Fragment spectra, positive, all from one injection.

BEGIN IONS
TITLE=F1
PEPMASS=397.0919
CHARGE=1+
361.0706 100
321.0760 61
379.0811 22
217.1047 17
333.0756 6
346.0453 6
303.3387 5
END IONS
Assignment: The ion is C21H17O8+. Retention 4.7 min.
Fragment ions: 379.0811 C21H15O7+; 361.0706 C21H13O6+; 333.0756 C20H13O5+; 321.0760 C19H13O5+

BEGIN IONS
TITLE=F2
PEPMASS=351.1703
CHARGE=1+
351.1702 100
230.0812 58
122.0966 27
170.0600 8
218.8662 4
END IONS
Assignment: The ion is C21H23N2O3+. Likely class: Indoles and derivatives. Retention 4.7 min.
Possible structures for C21H24N2O4 [M+H-H2O]+ (probability): Mitraphylline, COC(=O)C1=COC(C)C2CN3CCC4(C(=O)Nc5ccccc54)C3CC12: 0.30; none of these: 0.70
Fragment ions: 351.1702 precursor; 230.0812 C13H12NO3+; 170.0600 C11H8NO+; 122.0966 C8H12N+

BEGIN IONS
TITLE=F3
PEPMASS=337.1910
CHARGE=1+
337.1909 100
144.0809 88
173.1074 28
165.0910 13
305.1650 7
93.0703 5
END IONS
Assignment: The ion is C21H25N2O2+. Retention 4.7 min.
Fragment ions: 337.1909 precursor; 305.1650 C20H21N2O+; 173.1074 C11H13N2+; 165.0910 C10H13O2+; 144.0809 C10H10N+; 93.0703 C7H9+

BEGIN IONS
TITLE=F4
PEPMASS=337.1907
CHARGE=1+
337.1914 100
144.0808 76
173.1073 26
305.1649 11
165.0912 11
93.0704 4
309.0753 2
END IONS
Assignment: The ion is C21H25N2O2+. Retention 4.8 min.
Fragment ions: 337.1914 precursor; 305.1649 C20H21N2O+; 173.1073 C11H13N2+; 165.0912 C10H13O2+; 144.0808 C10H10N+; 93.0704 C7H9+

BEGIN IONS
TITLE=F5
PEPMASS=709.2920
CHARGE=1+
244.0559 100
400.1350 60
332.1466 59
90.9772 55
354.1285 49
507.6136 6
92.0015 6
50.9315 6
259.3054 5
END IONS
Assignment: No confident match or formula. Retention 4.9 min.

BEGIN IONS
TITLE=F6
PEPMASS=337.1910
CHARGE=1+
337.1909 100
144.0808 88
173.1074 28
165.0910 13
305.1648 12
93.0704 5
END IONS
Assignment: The ion is C21H25N2O2+. Retention 4.9 min.
Fragment ions: 337.1909 precursor; 305.1648 C20H21N2O+; 173.1074 C11H13N2+; 165.0910 C10H13O2+; 144.0808 C10H10N+; 93.0704 C7H9+

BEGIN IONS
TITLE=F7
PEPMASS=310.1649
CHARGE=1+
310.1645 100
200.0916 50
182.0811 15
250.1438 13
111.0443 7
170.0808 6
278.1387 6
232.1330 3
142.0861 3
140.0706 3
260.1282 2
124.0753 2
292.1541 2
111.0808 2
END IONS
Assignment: The ion is C16H24NO5+. Retention 5.0 min.
Fragment ions: 310.1645 precursor; 278.1387 C15H20NO4+; 260.1282 C15H18NO3+; 250.1438 C14H20NO3+; 232.1330 C14H18NO2+; 200.0916 C9H14NO4+; 182.0811 C9H12NO3+; 170.0808 C8H12NO3+; 142.0861 C7H12NO2+; 140.0706 C7H10NO2+; 124.0753 C7H10NO+; 111.0443 C6H7O2+

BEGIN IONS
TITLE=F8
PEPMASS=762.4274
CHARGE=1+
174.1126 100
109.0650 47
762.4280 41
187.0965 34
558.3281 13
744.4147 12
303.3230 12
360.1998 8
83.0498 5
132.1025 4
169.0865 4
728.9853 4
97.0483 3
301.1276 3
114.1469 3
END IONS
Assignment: Likely formula C37H63NO15 ([M+H]+, ion C37H64NO15+). Retention 5.0 min.
Fragment ions: 762.4280 precursor; 558.3281 C28H48NO10+; 187.0965 C9H15O4+; 174.1126 C8H16NO3+; 132.1025 C6H14NO2+; 109.0650 C7H9O+; 83.0498 C5H7O+

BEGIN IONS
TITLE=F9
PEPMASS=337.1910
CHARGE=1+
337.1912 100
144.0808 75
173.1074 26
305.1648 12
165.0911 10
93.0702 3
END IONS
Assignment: The ion is C21H25N2O2+. Retention 5.0 min.
Fragment ions: 337.1912 precursor; 305.1648 C20H21N2O+; 173.1074 C11H13N2+; 165.0911 C10H13O2+; 144.0808 C10H10N+; 93.0702 C7H9+

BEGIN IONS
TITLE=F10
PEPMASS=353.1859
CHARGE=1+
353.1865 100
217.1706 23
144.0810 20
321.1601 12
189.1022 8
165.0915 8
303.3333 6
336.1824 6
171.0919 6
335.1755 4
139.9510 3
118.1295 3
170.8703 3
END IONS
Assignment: Likely formula C21H24N2O3 ([M+H]+, ion C21H25N2O3+). Retention 5.0 min.
Possible structures for C21H24N2O3 [M+H]+ (probability): COC(=O)C1=CN2CCc3c([nH]c4ccccc34)C2C2C1CC(O)C2C: 0.17; CCC1=CC2CC3(C(=O)OC)c4[nH]c5ccccc5c4CC[N+]([O-])(C2)C13 (in silico): 0.03; none of these: 0.80
Fragment ions: 353.1865 precursor; 336.1824 C21H24N2O2+•; 335.1755 C21H23N2O2+; 321.1601 C20H21N2O2+; 217.1706 C14H21N2+; 189.1022 C11H13N2O+; 171.0919 C11H11N2+; 165.0915 C10H13O2+; 144.0810 C10H10N+

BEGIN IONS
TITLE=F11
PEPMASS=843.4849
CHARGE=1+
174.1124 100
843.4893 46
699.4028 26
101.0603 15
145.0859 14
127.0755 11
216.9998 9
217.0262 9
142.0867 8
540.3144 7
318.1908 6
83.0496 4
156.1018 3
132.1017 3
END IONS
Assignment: Likely formula C42H70N2O15 ([M+H]+, ion C42H71N2O15+). Retention 5.0 min.
Possible structures for C42H70N2O15 [M+H]+ (probability): COC1C(O)CC(=O)OC(C)CC=CC=CC(OC2CCC(NC=O)C(C)O2)C(C)CC(CC=O)C1OC1OC(C)C(OC2CC(C)(O)C(O)C(C)O2)C(N(C)C)C1O (in silico): 0.10; none of these: 0.90
Fragment ions: 843.4893 precursor; 318.1908 C15H28NO6+; 174.1124 C8H16NO3+; 145.0859 C7H13O3+; 142.0867 C7H12NO2+; 127.0755 C7H11O2+; 101.0603 C5H9O2+

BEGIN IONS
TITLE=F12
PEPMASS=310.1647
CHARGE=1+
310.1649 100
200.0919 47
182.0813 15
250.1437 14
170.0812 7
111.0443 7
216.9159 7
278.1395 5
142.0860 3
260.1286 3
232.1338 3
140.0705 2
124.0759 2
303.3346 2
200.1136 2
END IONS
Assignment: The ion is C16H24NO5+. Retention 5.1 min.
Fragment ions: 310.1649 precursor; 278.1395 C15H20NO4+; 260.1286 C15H18NO3+; 250.1437 C14H20NO3+; 232.1338 C14H18NO2+; 200.0919 C9H14NO4+; 182.0813 C9H12NO3+; 170.0812 C8H12NO3+; 142.0860 C7H12NO2+; 140.0705 C7H10NO2+; 111.0443 C6H7O2+

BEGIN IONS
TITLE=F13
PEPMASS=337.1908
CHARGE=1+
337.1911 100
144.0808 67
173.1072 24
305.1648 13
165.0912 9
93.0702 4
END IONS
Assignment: The ion is C21H25N2O2+. Likely class: Ibogan-type alkaloids. Retention 5.1 min.
Fragment ions: 337.1911 precursor; 305.1648 C20H21N2O+; 173.1072 C11H13N2+; 165.0912 C10H13O2+; 144.0808 C10H10N+; 93.0702 C7H9+

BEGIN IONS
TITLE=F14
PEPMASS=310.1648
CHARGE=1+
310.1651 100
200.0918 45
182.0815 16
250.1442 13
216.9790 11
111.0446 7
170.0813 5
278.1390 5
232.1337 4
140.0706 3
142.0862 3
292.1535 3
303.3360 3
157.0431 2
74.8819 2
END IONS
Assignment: The ion is C16H24NO5+. Retention 5.2 min.
Fragment ions: 310.1651 precursor; 292.1535 C16H22NO4+; 278.1390 C15H20NO4+; 250.1442 C14H20NO3+; 232.1337 C14H18NO2+; 200.0918 C9H14NO4+; 182.0815 C9H12NO3+; 170.0813 C8H12NO3+; 142.0862 C7H12NO2+; 140.0706 C7H10NO2+; 111.0446 C6H7O2+

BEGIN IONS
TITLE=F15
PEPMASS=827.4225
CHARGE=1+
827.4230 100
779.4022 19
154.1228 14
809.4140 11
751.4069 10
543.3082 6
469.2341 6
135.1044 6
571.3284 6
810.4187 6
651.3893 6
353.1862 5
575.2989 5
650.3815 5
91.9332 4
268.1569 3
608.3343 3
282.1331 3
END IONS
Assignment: Likely formula C46H58N4O10 ([M+H]+, ion C46H59N4O10+). Retention 5.2 min.
Possible structures for C46H58N4O10 [M+H]+ (probability): CCC1(O)CC2CC(C(=O)OC)(c3cc4c(cc3OC)N(C)C3C(O)(C(=O)OC)C(OC(C)=O)C5(CC)C=CCN6CCC43C65)c3[nH]c4ccccc4c3CC[N+]([O-])(C2)C1: 0.43; none of these: 0.57
Fragment ions: 827.4230 precursor; 810.4187 C46H58N4O9+•; 809.4140 C46H57N4O9+; 779.4022 C45H55N4O8+; 751.4069 C44H55N4O7+; 650.3815 C37H52N3O7+; 608.3343 C34H46N3O7+; 575.2989 C33H41N3O6+•; 543.3082 C30H43N2O7+; 469.2341 C26H33N2O6+; 353.1862 C21H25N2O3+; 282.1331 C14H20NO5+; 268.1569 C17H20N2O+•; 154.1228 C9H16NO+; 135.1044 C9H13N+•

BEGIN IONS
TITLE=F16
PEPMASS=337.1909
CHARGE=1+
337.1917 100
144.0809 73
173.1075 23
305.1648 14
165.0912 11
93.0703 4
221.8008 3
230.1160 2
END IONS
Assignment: The ion is C21H25N2O2+. Retention 5.2 min.
Fragment ions: 337.1917 precursor; 305.1648 C20H21N2O+; 173.1075 C11H13N2+; 165.0912 C10H13O2+; 144.0809 C10H10N+; 93.0703 C7H9+

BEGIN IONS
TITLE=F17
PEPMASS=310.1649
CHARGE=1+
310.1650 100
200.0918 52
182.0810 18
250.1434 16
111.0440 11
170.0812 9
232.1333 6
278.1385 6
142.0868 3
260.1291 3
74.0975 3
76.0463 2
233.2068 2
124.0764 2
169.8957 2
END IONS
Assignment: The ion is C16H24NO5+. Retention 5.2 min.
Fragment ions: 310.1650 precursor; 278.1385 C15H20NO4+; 260.1291 C15H18NO3+; 250.1434 C14H20NO3+; 232.1333 C14H18NO2+; 200.0918 C9H14NO4+; 182.0810 C9H12NO3+; 170.0812 C8H12NO3+; 142.0868 C7H12NO2+; 124.0764 C7H10NO+; 111.0440 C6H7O2+

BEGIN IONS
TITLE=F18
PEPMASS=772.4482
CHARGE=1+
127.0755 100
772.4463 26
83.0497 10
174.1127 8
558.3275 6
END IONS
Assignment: The ion is C39H66NO14+. Retention 5.3 min.
Fragment ions: 772.4463 precursor; 558.3275 C28H48NO10+; 174.1127 C8H16NO3+; 127.0755 C7H11O2+; 83.0497 C5H7O+

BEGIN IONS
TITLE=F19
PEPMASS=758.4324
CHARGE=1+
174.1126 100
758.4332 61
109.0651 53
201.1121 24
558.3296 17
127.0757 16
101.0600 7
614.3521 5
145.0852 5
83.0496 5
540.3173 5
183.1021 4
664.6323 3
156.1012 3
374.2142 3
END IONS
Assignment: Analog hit: Turimycin H-5 | COC1C(O)CC(=O)OC(C)CC=CC=CC(O)C(C)CC(CC=O)C1OC1OC(C)C(OC2CC(C)(O)C(OC(=O)CC(C)C)C(C)O2)C(N(C)C)C1O | [M+H]+ | delta -28.0313 | -C2H4. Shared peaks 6, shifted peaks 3. That gives C38H63NO14 ([M+H]+). Treat the relationship as a lead only. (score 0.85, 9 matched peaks). Retention 5.3 min.
Fragment ions: 758.4332 precursor; 540.3173 C28H46NO9+; 201.1121 C10H17O4+; 183.1021 C10H15O3+; 174.1126 C8H16NO3+; 156.1012 C8H14NO2+; 109.0651 C7H9O+; 83.0496 C5H7O+

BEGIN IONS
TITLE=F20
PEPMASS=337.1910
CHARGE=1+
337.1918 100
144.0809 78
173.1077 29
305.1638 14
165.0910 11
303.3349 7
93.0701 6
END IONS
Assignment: The ion is C21H25N2O2+. Retention 5.3 min.
Fragment ions: 337.1918 precursor; 173.1077 C11H13N2+; 165.0910 C10H13O2+; 144.0809 C10H10N+; 93.0701 C7H9+

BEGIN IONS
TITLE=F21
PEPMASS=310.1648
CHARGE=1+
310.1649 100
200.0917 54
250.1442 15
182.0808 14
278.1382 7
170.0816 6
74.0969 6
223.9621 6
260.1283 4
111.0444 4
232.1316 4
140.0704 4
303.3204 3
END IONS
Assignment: The ion is C16H24NO5+. Retention 5.3 min.
Fragment ions: 310.1649 precursor; 278.1382 C15H20NO4+; 260.1283 C15H18NO3+; 250.1442 C14H20NO3+; 200.0917 C9H14NO4+; 182.0808 C9H12NO3+; 170.0816 C8H12NO3+; 140.0704 C7H10NO2+; 111.0444 C6H7O2+; 74.0969 C4H12N+

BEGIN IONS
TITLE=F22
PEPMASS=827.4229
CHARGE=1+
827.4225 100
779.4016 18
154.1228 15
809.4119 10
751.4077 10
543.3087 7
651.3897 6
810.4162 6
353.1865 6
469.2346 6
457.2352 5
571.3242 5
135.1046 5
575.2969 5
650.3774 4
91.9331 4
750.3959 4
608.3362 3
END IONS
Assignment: Likely formula C46H58N4O10 ([M+H]+, ion C46H59N4O10+). Retention 5.4 min.
Possible structures for C46H58N4O10 [M+H]+ (probability): CCC1(O)CC2CC(C(=O)OC)(c3cc4c(cc3OC)N(C)C3C(O)(C(=O)OC)C(OC(C)=O)C5(CC)C=CCN6CCC43C65)c3[nH]c4ccccc4c3CC[N+]([O-])(C2)C1: 0.43; none of these: 0.57
Fragment ions: 827.4225 precursor; 809.4119 C46H57N4O9+; 779.4016 C45H55N4O8+; 751.4077 C44H55N4O7+; 750.3959 C41H56N3O10+; 575.2969 C30H43N2O9+; 571.3242 C28H47N2O10+; 543.3087 C33H41N3O4+•; 469.2346 C26H33N2O6+; 457.2352 C28H31N3O3+•; 353.1865 C21H25N2O3+; 154.1228 C9H16NO+; 135.1046 C9H13N+•

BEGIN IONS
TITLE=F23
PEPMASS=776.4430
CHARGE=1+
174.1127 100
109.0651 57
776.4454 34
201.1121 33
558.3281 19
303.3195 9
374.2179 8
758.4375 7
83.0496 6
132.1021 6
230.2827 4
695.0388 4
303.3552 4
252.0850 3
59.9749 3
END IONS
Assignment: Likely formula C38H65NO15 ([M+H]+, ion C38H66NO15+). Retention 5.4 min.
Fragment ions: 776.4454 precursor; 558.3281 C28H48NO10+; 374.2179 C18H32NO7+; 201.1121 C10H17O4+; 174.1127 C8H16NO3+; 132.1021 C6H14NO2+; 109.0651 C7H9O+; 83.0496 C5H7O+

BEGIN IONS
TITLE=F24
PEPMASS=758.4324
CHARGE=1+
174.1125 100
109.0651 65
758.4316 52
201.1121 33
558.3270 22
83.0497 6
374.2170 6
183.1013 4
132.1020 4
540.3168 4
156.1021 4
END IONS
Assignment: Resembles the [M+H]+ spectrum of Turimycin H-5 (COC1C(O)CC(=O)OC(C)CC=CC=CC(O)C(C)CC(CC=O)C1OC1OC(C)C(OC2CC(C)(O)C(OC(=O)CC(C)C)C(C)O2)C(N(C)C)C1O, m/z 786.4634); the precursor differs by -C2H4. (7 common, 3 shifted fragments) That gives C38H63NO14 ([M+H]+). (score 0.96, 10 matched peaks). Retention 5.4 min.
Fragment ions: 758.4316 precursor; 558.3270 C28H48NO10+; 540.3168 C28H46NO9+; 201.1121 C10H17O4+; 183.1013 C10H15O3+; 174.1125 C8H16NO3+; 156.1021 C8H14NO2+; 109.0651 C7H9O+; 83.0497 C5H7O+

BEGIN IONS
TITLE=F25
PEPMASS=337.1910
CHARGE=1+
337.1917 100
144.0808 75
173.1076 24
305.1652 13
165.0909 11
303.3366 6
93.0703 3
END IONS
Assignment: The ion is C21H25N2O2+. Retention 5.4 min.
Fragment ions: 337.1917 precursor; 305.1652 C20H21N2O+; 173.1076 C11H13N2+; 165.0909 C10H13O2+; 144.0808 C10H10N+; 93.0703 C7H9+

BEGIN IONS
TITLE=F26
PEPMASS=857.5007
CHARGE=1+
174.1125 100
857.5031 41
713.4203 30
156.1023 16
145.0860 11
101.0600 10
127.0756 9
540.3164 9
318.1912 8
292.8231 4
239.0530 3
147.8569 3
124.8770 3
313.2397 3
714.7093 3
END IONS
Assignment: Likely formula C43H72N2O15 ([M+H]+, ion C43H73N2O15+). Retention 5.4 min.
Fragment ions: 857.5031 precursor; 540.3164 C28H46NO9+; 318.1912 C15H28NO6+; 174.1125 C8H16NO3+; 156.1023 C8H14NO2+; 145.0860 C7H13O3+; 127.0756 C7H11O2+; 101.0600 C5H9O2+

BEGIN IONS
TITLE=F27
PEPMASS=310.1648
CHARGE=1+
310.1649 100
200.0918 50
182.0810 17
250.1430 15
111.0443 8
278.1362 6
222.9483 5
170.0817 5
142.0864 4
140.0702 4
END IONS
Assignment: The ion is C16H24NO5+. Likely class: Carboxylic acids and derivatives. Retention 5.4 min.
Fragment ions: 310.1649 precursor; 250.1430 C14H20NO3+; 200.0918 C9H14NO4+; 182.0810 C9H12NO3+; 170.0817 C8H12NO3+; 142.0864 C7H12NO2+; 140.0702 C7H10NO2+; 111.0443 C6H7O2+

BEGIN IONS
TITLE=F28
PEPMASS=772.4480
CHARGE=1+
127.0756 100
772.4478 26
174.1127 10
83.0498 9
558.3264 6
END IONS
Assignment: Likely formula C39H65NO14 ([M+H]+, ion C39H66NO14+). Retention 5.5 min.
Possible structures for C39H65NO14 [M+H]+ (probability): Leucomycin A5, CCCC(=O)OC1C(C)OC(OC2C(C)OC(OC3C(CC=O)CC(C)C(O)C=CC=CCC(C)OC(=O)CC(O)C3OC)C(O)C2N(C)C)CC1(C)O: 0.27; CCCC(=O)OC1(C)CC(OC2C(C)OC(OC3C(CC=O)CC(C)C(O)C=CC=CCC(C)OC(=O)CC(O)C3OC)C(O)C2N(C)C)OC(C)C1O: 0.12; CCC(=O)OC1CC(=O)OC(C)CC=CC=CC(O)C(C)CC(CC=O)C(OC2OC(C)C(OC3CC(C)(OC)C(O)C(C)O3)C(N(C)C)C2O)C1OC: 0.04; none of these: 0.57
Fragment ions: 772.4478 precursor; 558.3264 C28H48NO10+; 174.1127 C8H16NO3+; 127.0756 C7H11O2+; 83.0498 C5H7O+

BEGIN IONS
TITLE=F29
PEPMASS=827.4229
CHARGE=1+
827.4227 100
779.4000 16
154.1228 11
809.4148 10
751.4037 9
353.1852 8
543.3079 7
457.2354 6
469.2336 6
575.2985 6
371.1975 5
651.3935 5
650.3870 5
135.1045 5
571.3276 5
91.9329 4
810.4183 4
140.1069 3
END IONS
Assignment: Likely formula C46H58N4O10 ([M+H]+, ion C46H59N4O10+). Retention 5.5 min.
Possible structures for C46H58N4O10 [M+H]+ (probability): CCC1(O)CC2CC(C(=O)OC)(c3cc4c(cc3OC)N(C)C3C(O)(C(=O)OC)C(OC(C)=O)C5(CC)C=CCN6CCC43C65)c3[nH]c4ccccc4c3CC[N+]([O-])(C2)C1: 0.43; none of these: 0.57
Fragment ions: 827.4227 precursor; 809.4148 C46H57N4O9+; 779.4000 C45H55N4O8+; 651.3935 C45H51N2O2+; 575.2985 C33H41N3O6+•; 543.3079 C30H43N2O7+; 469.2336 C26H33N2O6+; 457.2354 C28H31N3O3+•; 371.1975 C21H27N2O4+; 353.1852 C21H25N2O3+; 154.1228 C9H16NO+; 140.1069 C8H14NO+; 135.1045 C9H13N+•

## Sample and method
Acquired on: Q Exactive HF
Preparation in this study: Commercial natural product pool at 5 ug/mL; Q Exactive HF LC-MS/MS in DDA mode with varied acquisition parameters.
Material: commercial natural products pool
Method: DDA, NCE 20
Dose: 5 ug/mL
Data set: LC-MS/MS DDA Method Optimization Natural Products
